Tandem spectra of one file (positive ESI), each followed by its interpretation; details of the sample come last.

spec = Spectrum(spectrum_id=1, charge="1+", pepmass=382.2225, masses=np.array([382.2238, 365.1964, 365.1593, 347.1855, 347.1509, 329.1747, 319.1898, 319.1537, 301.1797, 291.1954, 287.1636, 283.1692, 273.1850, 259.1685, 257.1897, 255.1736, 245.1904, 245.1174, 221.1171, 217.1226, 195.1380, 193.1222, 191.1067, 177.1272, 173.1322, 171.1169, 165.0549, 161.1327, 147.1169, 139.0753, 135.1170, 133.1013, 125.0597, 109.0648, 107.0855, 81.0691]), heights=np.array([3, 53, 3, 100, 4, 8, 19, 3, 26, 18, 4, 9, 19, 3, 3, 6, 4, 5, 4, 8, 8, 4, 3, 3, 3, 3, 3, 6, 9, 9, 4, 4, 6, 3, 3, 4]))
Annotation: Fragment formulas: 365.1964 C20H29O6+, 347.1855 C20H27O5+. C20H32NO6+; most likely C20H28O6 as [M+NH4]+. No structure assigned. Confidence 1.00. Retention time: 490 s.

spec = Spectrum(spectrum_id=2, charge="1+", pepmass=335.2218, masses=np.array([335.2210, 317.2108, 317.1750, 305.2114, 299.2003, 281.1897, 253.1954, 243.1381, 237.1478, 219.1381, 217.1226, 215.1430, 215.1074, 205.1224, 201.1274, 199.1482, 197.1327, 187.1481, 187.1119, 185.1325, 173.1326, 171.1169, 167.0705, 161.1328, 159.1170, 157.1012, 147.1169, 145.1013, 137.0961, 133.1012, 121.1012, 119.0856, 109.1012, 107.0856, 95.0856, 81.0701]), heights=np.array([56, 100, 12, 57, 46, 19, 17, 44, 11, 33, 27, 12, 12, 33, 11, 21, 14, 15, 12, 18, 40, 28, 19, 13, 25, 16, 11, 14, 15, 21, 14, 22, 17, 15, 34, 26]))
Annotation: Main product ions: 317.2108 C20H29O3+, 305.2114 C19H29O3+. Composition C20H31O4+; not identified further. Confidence 1.00. Retention time: 490 s.

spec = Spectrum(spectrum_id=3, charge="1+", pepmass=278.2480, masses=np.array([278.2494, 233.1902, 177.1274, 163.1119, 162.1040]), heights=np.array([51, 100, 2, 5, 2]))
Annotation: Main product ions: 233.1902 C16H25O+, 163.1119 C11H15O+. Composition C18H32NO+; not identified further. Likely class: Benzene and substituted derivatives. Confidence 1.00. Retention time: 492 s.

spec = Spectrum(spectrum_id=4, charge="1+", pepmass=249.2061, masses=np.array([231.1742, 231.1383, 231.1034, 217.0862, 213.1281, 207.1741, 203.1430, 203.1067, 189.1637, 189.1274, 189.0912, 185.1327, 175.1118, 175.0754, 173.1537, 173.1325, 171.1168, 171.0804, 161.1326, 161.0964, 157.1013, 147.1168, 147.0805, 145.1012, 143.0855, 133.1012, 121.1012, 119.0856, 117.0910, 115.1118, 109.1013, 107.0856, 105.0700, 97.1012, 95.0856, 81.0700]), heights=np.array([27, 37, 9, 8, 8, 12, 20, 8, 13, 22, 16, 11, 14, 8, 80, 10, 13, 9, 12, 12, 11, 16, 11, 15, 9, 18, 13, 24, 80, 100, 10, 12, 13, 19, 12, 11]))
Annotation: Fragments: 173.1537 C10H21O2+, 119.0856 C9H11+, 117.0910 C6H13O2+, 115.1118 C7H15O+. C13H29O4+; most likely C13H28O4 as [M+H]+. No structure assigned. Likely class: Organooxygen compounds. Confidence 0.98. Retention time: 495 s.

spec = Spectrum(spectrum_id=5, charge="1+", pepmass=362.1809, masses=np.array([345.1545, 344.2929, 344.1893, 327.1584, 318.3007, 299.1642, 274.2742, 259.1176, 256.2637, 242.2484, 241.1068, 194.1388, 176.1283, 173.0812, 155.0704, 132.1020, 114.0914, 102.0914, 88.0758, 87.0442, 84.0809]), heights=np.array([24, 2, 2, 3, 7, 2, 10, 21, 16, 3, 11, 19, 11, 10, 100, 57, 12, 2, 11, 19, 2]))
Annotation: Composition C16H28NO8+; not identified further. Confidence 1.00. Retention time: 497 s.

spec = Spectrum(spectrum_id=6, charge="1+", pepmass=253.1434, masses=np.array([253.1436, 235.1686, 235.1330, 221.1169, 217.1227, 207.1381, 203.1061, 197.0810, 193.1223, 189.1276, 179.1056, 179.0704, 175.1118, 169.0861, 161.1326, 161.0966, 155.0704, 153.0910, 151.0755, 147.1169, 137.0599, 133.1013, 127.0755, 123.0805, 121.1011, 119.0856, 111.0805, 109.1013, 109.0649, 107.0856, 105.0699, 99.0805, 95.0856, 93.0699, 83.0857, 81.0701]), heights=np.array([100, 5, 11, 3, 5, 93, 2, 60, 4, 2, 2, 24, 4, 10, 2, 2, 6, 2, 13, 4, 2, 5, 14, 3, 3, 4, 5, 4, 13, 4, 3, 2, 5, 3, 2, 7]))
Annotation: C14H21O4+; most likely C14H20O4 as [M+H]+. No structure assigned. Confidence 0.91. Retention time: 497 s.

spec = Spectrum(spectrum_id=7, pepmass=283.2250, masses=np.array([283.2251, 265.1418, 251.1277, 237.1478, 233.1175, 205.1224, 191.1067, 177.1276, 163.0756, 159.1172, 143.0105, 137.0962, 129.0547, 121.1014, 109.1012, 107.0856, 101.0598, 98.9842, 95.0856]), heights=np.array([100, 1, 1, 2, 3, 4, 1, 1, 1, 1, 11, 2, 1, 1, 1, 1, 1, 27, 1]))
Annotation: No confident match or formula. Retention time: 502 s.

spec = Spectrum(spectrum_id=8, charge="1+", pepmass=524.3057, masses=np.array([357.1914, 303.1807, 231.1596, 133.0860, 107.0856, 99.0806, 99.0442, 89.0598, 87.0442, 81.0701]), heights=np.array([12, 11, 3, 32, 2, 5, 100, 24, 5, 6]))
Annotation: Fragments: 303.1807 C15H27O6+, 133.0860 C6H13O3+, 99.0806 C6H11O+, 99.0442 C5H7O2+, 89.0598 C4H9O2+, 81.0701 C6H9+. C24H46NO11+; most likely C24H42O11 as [M+NH4]+. No structure assigned. Likely class: Organooxygen compounds. Confidence 0.97. Retention time: 504 s.

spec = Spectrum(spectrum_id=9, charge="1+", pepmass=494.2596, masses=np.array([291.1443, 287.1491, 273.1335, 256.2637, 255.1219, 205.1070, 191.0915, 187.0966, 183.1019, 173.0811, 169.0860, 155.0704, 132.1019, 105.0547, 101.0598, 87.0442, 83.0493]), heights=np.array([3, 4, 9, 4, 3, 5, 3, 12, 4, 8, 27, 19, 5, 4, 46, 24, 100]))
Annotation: Fragment formulas: 169.0860 C9H13O3+, 101.0598 C5H9O2+, 83.0493 C5H7O+. Composition C22H40NO11+; not identified further. Likely class: Carboxylic acids and derivatives. Confidence 0.99. Retention time: 512 s.

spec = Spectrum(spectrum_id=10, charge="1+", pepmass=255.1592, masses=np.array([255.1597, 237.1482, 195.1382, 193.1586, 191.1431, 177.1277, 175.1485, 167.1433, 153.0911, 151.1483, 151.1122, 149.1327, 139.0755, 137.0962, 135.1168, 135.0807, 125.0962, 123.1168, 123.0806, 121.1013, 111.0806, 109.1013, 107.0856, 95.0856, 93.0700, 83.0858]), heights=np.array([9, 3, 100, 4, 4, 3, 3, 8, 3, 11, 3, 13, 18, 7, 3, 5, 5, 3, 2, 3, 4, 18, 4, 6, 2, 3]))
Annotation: Assigned ions: 195.1382 C12H19O2+, 149.1327 C11H17+, 139.0755 C8H11O2+, 109.1013 C8H13+. Composition C14H23O4+; not identified further. Confidence 0.99. Retention time: 517 s.

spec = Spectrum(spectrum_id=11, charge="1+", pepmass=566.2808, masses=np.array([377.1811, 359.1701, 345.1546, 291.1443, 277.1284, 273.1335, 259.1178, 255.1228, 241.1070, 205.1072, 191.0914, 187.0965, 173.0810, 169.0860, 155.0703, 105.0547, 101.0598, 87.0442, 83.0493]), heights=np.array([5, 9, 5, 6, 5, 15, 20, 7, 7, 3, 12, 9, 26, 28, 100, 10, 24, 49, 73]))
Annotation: C25H44NO13+; most likely C25H40O13 as [M+NH4]+. No structure assigned. Likely class: Carboxylic acids and derivatives. Confidence 1.00. Retention time: 524 s.

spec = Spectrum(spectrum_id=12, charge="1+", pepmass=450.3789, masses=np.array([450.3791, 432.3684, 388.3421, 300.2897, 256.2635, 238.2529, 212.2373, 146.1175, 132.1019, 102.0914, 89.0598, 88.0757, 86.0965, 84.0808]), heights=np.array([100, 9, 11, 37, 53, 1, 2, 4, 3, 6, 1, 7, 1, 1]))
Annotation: C24H52NO6+; most likely C24H51NO6 as [M+H]+. No structure assigned. Confidence 0.96. Retention time: 525 s.
Candidates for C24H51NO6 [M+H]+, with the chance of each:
CCCCCCCCCCCCN(CCOCCOCCO)CCOCCOCCO: 16%
CCCCCCCCCCCCN(CCOCCO)CCOCCOCCOCCO (in silico): 15%
not listed: 69%

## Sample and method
Source given for the study: environmental samples
MS platform: Q Exactive
Study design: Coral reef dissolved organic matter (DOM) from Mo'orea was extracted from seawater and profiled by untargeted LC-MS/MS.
Setting: coral reef, Mo'orea
Method: Q Exactive LC-MS/MS, PPL extract
Material: seawater DOM (PPL extract)
Project: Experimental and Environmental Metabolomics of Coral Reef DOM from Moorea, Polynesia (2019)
